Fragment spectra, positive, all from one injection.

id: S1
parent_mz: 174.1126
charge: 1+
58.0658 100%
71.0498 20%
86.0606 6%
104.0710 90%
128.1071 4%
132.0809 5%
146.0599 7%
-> Ion C8H16NO3+, likely [M+H]+ of C8H15NO3; structure open. Likely class: Carboxylic acids and derivatives. (p = 0.99). Elutes at 2.3 min.
Peak formulas, by exact mass: 104.0710 C4H10NO2+ | 86.0606 C4H8NO+ | 71.0498 C4H7O+ | 58.0658 C3H8N+

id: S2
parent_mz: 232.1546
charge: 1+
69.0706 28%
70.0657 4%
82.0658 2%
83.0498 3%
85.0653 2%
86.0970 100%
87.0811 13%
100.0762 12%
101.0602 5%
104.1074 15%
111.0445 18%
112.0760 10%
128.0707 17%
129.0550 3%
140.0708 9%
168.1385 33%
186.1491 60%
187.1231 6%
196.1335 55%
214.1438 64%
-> The ion is C11H22NO4+. (p = 1.00). Elutes at 2.4 min.
Peak formulas, by exact mass: 214.1438 C11H20NO3+ | 196.1335 C11H18NO2+ | 186.1491 C10H20NO2+ | 168.1385 C10H18NO+ | 128.0707 C6H10NO2+ | 112.0760 C6H10NO+ | 111.0445 C6H7O2+ | 104.1074 C5H14NO+ | 101.0602 C5H9O2+ | 100.0762 C5H10NO+ | 87.0811 C5H11O+ | 86.0970 C5H12N+ | 69.0706 C5H9+

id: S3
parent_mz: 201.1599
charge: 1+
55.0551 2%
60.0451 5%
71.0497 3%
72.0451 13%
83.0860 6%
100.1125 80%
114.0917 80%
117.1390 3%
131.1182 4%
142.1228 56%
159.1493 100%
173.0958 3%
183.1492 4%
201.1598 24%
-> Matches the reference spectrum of N,n'-diacetyl-1,6-diaminohexane. Formula C10H20N2O2, ion [M+H]+, structure CC(=O)NCCCCCCNC(C)=O. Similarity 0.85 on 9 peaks. Elutes at 2.4 min.
Peak formulas, by exact mass: 201.1598 C10H21N2O2+ precursor | 183.1492 C10H19N2O+ | 159.1493 C8H19N2O+ | 142.1228 C8H16NO+ | 117.1390 C6H17N2+ | 100.1125 C6H14N+ | 83.0860 C6H11+ | 72.0451 C3H6NO+ | 60.0451 C2H6NO+ | 55.0551 C4H7+

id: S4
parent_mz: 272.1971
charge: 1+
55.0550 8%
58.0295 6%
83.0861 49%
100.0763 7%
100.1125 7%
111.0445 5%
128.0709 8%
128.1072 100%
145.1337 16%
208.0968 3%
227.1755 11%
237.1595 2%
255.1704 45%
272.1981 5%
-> The ion is C13H26N3O3+. (p = 0.96). Elutes at 2.4 min.
Peak formulas, by exact mass: 272.1981 C13H26N3O3+ precursor | 255.1704 C13H23N2O3+ | 227.1755 C12H23N2O2+ | 145.1337 C7H17N2O+ | 128.1072 C7H14NO+ | 128.0709 C6H10NO2+ | 111.0445 C6H7O2+ | 100.1125 C6H14N+ | 100.0763 C5H10NO+ | 83.0861 C6H11+ | 58.0295 C2H4NO+ | 55.0550 C4H7+

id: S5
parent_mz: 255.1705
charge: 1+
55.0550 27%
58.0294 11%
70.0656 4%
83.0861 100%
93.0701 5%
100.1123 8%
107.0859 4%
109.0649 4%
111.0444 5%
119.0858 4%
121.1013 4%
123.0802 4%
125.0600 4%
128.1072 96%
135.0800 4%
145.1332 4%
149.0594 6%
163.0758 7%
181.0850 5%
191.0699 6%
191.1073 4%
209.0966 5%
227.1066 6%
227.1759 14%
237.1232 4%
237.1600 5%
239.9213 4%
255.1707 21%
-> The ion is C13H23N2O3+. (p = 0.99). Elutes at 2.4 min.
Peak formulas, by exact mass: 255.1707 C13H23N2O3+ precursor | 237.1600 C13H21N2O2+ | 227.1759 C12H23N2O2+ | 163.0758 C10H11O2+ | 145.1332 C7H17N2O+ | 135.0800 C9H11O+ | 128.1072 C7H14NO+ | 119.0858 C9H11+ | 111.0444 C6H7O2+ | 109.0649 C7H9O+ | 107.0859 C8H11+ | 100.1123 C6H14N+ | 93.0701 C7H9+ | 83.0861 C6H11+ | 58.0294 C2H4NO+ | 55.0550 C4H7+

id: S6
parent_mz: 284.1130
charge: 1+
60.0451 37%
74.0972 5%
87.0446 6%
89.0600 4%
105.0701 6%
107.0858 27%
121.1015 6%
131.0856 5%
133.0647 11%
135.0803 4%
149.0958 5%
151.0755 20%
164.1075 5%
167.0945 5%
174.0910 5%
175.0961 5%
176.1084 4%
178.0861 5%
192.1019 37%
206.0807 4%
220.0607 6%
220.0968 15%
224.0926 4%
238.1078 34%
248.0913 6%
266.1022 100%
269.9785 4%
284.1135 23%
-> Ion C13H18NO6+, likely [M+H]+ of C13H17NO6; structure open. (p = 0.92). Elutes at 2.4 min.
Peak formulas, by exact mass: 284.1135 C13H18NO6+ precursor | 266.1022 C13H16NO5+ | 238.1078 C12H16NO4+ | 224.0926 C11H14NO4+ | 220.0968 C12H14NO3+ | 220.0607 C11H10NO4+ | 192.1019 C11H14NO2+ | 178.0861 C10H12NO2+ | 176.1084 C11H14NO+ | 175.0961 C8H15O4+ | 174.0910 C11H12NO+ | 164.1075 C10H14NO+ | 151.0755 C9H11O2+ | 149.0958 C10H13O+ | 133.0647 C9H9O+ | 131.0856 C10H11+ | 121.1015 C9H13+ | 107.0858 C8H11+ | 105.0701 C8H9+ | 87.0446 C4H7O2+ | 74.0972 C4H12N+ | 60.0451 C2H6NO+

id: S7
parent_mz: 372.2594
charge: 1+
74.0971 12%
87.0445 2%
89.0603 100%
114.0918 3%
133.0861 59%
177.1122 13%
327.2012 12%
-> Ion C16H38NO8+, likely [M+NH4]+ of C16H34O8; structure open. (p = 0.98). Elutes at 2.5 min.
Chance of each structure for C16H34O8 [M+NH4]+: CCOCCOCCOCCOCCOCCOCCOCCO 0.30 | something else 0.70
Peak formulas, by exact mass: 177.1122 C8H17O4+ | 133.0861 C6H13O3+ | 89.0603 C4H9O2+

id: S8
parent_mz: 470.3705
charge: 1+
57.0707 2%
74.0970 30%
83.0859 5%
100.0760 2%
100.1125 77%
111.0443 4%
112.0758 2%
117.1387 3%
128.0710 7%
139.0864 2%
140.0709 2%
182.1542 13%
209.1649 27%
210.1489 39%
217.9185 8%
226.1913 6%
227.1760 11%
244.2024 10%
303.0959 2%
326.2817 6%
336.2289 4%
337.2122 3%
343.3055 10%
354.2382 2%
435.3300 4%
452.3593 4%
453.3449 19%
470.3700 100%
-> Ion C24H48N5O4+, likely [M+H]+ of C24H47N5O4; structure open. (p = 0.86). Elutes at 2.5 min.
Peak formulas, by exact mass: 470.3700 C24H48N5O4+ precursor | 453.3449 C24H45N4O4+ | 326.2817 C18H36N3O2+ | 244.2024 C12H26N3O2+ | 227.1760 C12H23N2O2+ | 226.1913 C12H24N3O+ | 210.1489 C12H20NO2+ | 209.1649 C12H21N2O+ | 182.1542 C11H20NO+ | 128.0710 C6H10NO2+ | 111.0443 C6H7O2+ | 100.1125 C6H14N+ | 83.0859 C6H11+ | 74.0970 C4H12N+

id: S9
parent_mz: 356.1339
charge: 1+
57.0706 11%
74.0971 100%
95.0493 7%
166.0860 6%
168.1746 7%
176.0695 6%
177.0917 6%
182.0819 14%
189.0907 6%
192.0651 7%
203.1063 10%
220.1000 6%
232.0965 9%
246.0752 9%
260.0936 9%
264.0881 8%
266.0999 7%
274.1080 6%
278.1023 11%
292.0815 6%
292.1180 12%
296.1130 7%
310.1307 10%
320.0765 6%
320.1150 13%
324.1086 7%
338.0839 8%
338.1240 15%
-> Ion C16H22NO8+, likely [M+H]+ of C16H21NO8; structure open. (p = 0.84). Elutes at 2.5 min.
Peak formulas, by exact mass: 338.1240 C16H20NO7+ | 324.1086 C15H18NO7+ | 296.1130 C14H18NO6+ | 292.1180 C15H18NO5+ | 292.0815 C14H14NO6+ | 278.1023 C14H16NO5+ | 274.1080 C15H16NO4+ | 264.0881 C13H14NO5+ | 203.1063 C13H15O2+ | 189.0907 C12H13O2+ | 182.0819 C9H12NO3+ | 177.0917 C11H13O2+ | 166.0860 C9H12NO2+ | 95.0493 C6H7O+ | 74.0971 C4H12N+ | 57.0706 C4H9+

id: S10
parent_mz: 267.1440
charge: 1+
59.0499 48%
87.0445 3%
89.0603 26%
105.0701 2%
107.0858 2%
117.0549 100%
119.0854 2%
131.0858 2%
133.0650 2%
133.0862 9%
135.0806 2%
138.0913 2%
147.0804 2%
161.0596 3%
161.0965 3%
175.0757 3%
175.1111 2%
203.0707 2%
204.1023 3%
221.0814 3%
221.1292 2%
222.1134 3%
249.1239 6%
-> Ion C11H23O7+, likely [M+H]+ of C11H22O7; structure open. (p = 1.00). Elutes at 2.6 min.
Peak formulas, by exact mass: 133.0862 C6H13O3+ | 117.0549 C5H9O3+ | 89.0603 C4H9O2+ | 59.0499 C3H7O+

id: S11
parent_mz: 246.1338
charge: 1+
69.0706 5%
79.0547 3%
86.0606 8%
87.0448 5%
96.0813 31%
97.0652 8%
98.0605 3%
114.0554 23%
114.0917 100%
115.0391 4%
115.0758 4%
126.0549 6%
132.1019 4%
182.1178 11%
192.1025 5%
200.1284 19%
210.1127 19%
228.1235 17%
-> Ion C11H20NO5+, likely [M+H]+ of C11H19NO5; structure open. Likely class: Fatty Acyls. (p = 1.00). Elutes at 2.6 min.
Chance of each structure for C11H19NO5 [M+H]+: 6-(4-carboxybutanoylamino)hexanoic acid, O=C(O)CCCCCNC(=O)CCCC(=O)O (in silico) 0.19 | something else 0.81
Peak formulas, by exact mass: 228.1235 C11H18NO4+ | 210.1127 C11H16NO3+ | 200.1284 C10H18NO3+ | 192.1025 C11H14NO2+ | 182.1178 C10H16NO2+ | 126.0549 C6H8NO2+ | 115.0391 C5H7O3+ | 114.0917 C6H12NO+ | 114.0554 C5H8NO2+ | 97.0652 C6H9O+ | 96.0813 C6H10N+ | 87.0448 C4H7O2+ | 86.0606 C4H8NO+ | 69.0706 C5H9+

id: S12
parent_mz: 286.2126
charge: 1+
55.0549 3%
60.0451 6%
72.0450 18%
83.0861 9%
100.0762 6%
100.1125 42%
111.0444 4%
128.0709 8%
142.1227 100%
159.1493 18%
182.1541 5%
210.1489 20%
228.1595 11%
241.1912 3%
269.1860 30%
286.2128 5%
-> The ion is C14H28N3O3+. (p = 0.98). Elutes at 2.6 min.
Peak formulas, by exact mass: 286.2128 C14H28N3O3+ precursor | 269.1860 C14H25N2O3+ | 228.1595 C12H22NO3+ | 210.1489 C12H20NO2+ | 182.1541 C11H20NO+ | 159.1493 C8H19N2O+ | 142.1227 C8H16NO+ | 128.0709 C6H10NO2+ | 111.0444 C6H7O2+ | 100.1125 C6H14N+ | 100.0762 C5H10NO+ | 83.0861 C6H11+ | 72.0450 C3H6NO+ | 60.0451 C2H6NO+

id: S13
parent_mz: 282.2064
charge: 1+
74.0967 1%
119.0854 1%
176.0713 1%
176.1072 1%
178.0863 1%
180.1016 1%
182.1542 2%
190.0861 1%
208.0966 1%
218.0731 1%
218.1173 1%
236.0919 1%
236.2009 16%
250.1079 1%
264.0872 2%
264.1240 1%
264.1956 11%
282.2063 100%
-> The ion is C16H28NO3+. (p = 0.99). Elutes at 2.6 min.
Peak formulas, by exact mass: 282.2063 C16H28NO3+ precursor | 264.1956 C16H26NO2+ | 236.2009 C15H26NO+ | 182.1542 C11H20NO+ | 74.0967 C4H12N+

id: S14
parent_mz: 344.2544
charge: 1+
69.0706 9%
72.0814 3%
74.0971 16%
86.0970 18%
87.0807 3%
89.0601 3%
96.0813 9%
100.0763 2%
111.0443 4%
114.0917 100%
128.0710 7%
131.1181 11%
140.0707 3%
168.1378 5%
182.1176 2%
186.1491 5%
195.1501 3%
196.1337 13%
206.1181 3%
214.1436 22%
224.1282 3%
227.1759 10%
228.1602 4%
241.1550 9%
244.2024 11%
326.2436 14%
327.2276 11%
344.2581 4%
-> Ion C17H34N3O4+, likely [M+H]+ of C17H33N3O4; structure open. (p = 0.71). Elutes at 2.7 min.
Peak formulas, by exact mass: 344.2581 C17H34N3O4+ precursor | 244.2024 C12H26N3O2+ | 241.1550 C12H21N2O3+ | 227.1759 C12H23N2O2+ | 214.1436 C11H20NO3+ | 196.1337 C11H18NO2+ | 186.1491 C10H20NO2+ | 168.1378 C10H18NO+ | 131.1181 C6H15N2O+ | 128.0710 C6H10NO2+ | 114.0917 C6H12NO+ | 111.0443 C6H7O2+ | 96.0813 C6H10N+ | 86.0970 C5H12N+ | 74.0971 C4H12N+ | 69.0706 C5H9+

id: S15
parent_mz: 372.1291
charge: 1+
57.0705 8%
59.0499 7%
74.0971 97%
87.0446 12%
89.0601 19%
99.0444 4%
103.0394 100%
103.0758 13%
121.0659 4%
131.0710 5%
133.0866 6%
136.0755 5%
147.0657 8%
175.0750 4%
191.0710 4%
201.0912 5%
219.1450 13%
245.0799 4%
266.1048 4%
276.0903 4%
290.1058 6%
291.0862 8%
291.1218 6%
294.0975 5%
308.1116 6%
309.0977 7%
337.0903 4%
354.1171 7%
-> The ion is C16H22NO9+. (p = 0.94). Elutes at 2.7 min.
Peak formulas, by exact mass: 309.0977 C15H17O7+ | 294.0975 C14H16NO6+ | 201.0912 C13H13O2+ | 191.0710 C11H11O3+ | 175.0750 C11H11O2+ | 147.0657 C6H11O4+ | 133.0866 C6H13O3+ | 131.0710 C6H11O3+ | 121.0659 C8H9O+ | 103.0758 C5H11O2+ | 103.0394 C4H7O3+ | 99.0444 C5H7O2+ | 89.0601 C4H9O2+ | 87.0446 C4H7O2+ | 59.0499 C3H7O+ | 57.0705 C4H9+

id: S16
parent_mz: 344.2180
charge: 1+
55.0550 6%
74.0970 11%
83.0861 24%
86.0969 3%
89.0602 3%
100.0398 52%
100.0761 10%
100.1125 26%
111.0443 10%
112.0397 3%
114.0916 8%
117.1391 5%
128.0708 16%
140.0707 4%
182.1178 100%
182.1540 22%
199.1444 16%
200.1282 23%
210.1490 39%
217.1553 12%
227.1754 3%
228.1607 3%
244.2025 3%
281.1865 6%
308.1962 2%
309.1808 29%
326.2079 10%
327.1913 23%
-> Ion C16H30N3O5+, likely [M+H]+ of C16H29N3O5; structure open. (p = 0.95). Elutes at 2.7 min.
Peak formulas, by exact mass: 326.2079 C16H28N3O4+ | 281.1865 C15H25N2O3+ | 217.1553 C10H21N2O3+ | 210.1490 C12H20NO2+ | 200.1282 C10H18NO3+ | 199.1444 C10H19N2O2+ | 182.1540 C11H20NO+ | 182.1178 C10H16NO2+ | 128.0708 C6H10NO2+ | 117.1391 C6H17N2+ | 114.0916 C6H12NO+ | 111.0443 C6H7O2+ | 100.1125 C6H14N+ | 100.0761 C5H10NO+ | 100.0398 C4H6NO2+ | 83.0861 C6H11+ | 74.0970 C4H12N+ | 55.0550 C4H7+

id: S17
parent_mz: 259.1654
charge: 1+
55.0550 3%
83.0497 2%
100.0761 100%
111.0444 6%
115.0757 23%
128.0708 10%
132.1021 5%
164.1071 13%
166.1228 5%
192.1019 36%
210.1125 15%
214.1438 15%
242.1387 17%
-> The ion is C12H23N2O4+. (p = 1.00). Elutes at 2.7 min.
Peak formulas, by exact mass: 242.1387 C12H20NO4+ | 214.1438 C11H20NO3+ | 210.1125 C11H16NO3+ | 192.1019 C11H14NO2+ | 166.1228 C10H16NO+ | 164.1071 C10H14NO+ | 132.1021 C6H14NO2+ | 128.0708 C6H10NO2+ | 115.0757 C6H11O2+ | 111.0444 C6H7O2+ | 100.0761 C5H10NO+

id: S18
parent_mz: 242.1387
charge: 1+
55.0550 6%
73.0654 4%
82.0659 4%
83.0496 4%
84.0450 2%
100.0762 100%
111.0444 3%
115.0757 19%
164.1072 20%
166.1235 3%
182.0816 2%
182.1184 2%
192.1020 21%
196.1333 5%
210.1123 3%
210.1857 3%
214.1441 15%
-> The ion is C12H20NO4+. (p = 1.00). Elutes at 2.7 min.
Peak formulas, by exact mass: 214.1441 C11H20NO3+ | 196.1333 C11H18NO2+ | 192.1020 C11H14NO2+ | 164.1072 C10H14NO+ | 115.0757 C6H11O2+ | 100.0762 C5H10NO+ | 83.0496 C5H7O+ | 55.0550 C4H7+

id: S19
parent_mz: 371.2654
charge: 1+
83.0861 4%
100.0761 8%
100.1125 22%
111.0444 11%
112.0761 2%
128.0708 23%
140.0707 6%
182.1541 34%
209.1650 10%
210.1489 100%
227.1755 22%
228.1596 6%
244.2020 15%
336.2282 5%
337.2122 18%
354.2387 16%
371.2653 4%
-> The ion is C18H35N4O4+. (p = 1.00). Elutes at 2.7 min.
Peak formulas, by exact mass: 371.2653 C18H35N4O4+ precursor | 354.2387 C18H32N3O4+ | 336.2282 C18H30N3O3+ | 244.2020 C12H26N3O2+ | 228.1596 C12H22NO3+ | 227.1755 C12H23N2O2+ | 210.1489 C12H20NO2+ | 209.1650 C12H21N2O+ | 182.1541 C11H20NO+ | 140.0707 C7H10NO2+ | 128.0708 C6H10NO2+ | 111.0444 C6H7O2+ | 100.1125 C6H14N+ | 100.0761 C5H10NO+

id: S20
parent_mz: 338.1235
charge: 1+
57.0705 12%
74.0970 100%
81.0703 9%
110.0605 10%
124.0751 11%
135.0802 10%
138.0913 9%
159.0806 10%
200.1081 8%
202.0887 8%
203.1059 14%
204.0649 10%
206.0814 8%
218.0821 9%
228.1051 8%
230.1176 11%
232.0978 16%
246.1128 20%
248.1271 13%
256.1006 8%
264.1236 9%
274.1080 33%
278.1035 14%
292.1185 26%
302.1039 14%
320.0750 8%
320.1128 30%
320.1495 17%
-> Ion C16H20NO7+, likely [M+H]+ of C16H19NO7; structure open. (p = 0.83). Elutes at 2.8 min.
Peak formulas, by exact mass: 302.1039 C16H16NO5+ | 292.1185 C15H18NO5+ | 278.1035 C14H16NO5+ | 274.1080 C15H16NO4+ | 264.1236 C14H18NO4+ | 246.1128 C14H16NO3+ | 232.0978 C13H14NO3+ | 230.1176 C14H16NO2+ | 218.0821 C12H12NO3+ | 206.0814 C11H12NO3+ | 200.1081 C13H14NO+ | 159.0806 C11H11O+ | 138.0913 C8H12NO+ | 135.0802 C9H11O+ | 124.0751 C7H10NO+ | 110.0605 C6H8NO+ | 81.0703 C6H9+ | 74.0970 C4H12N+ | 57.0705 C4H9+

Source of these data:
Source given for the study: environmental samples
Mass spectrometer: Q Exactive HF
Preparation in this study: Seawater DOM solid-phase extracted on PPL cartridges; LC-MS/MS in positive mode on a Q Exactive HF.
Method: LC-MS/MS positive mode, Q Exactive HF
Setting: incubation experiment E1
Material: seawater dissolved organic matter
Extract: PPL solid-phase extraction
Data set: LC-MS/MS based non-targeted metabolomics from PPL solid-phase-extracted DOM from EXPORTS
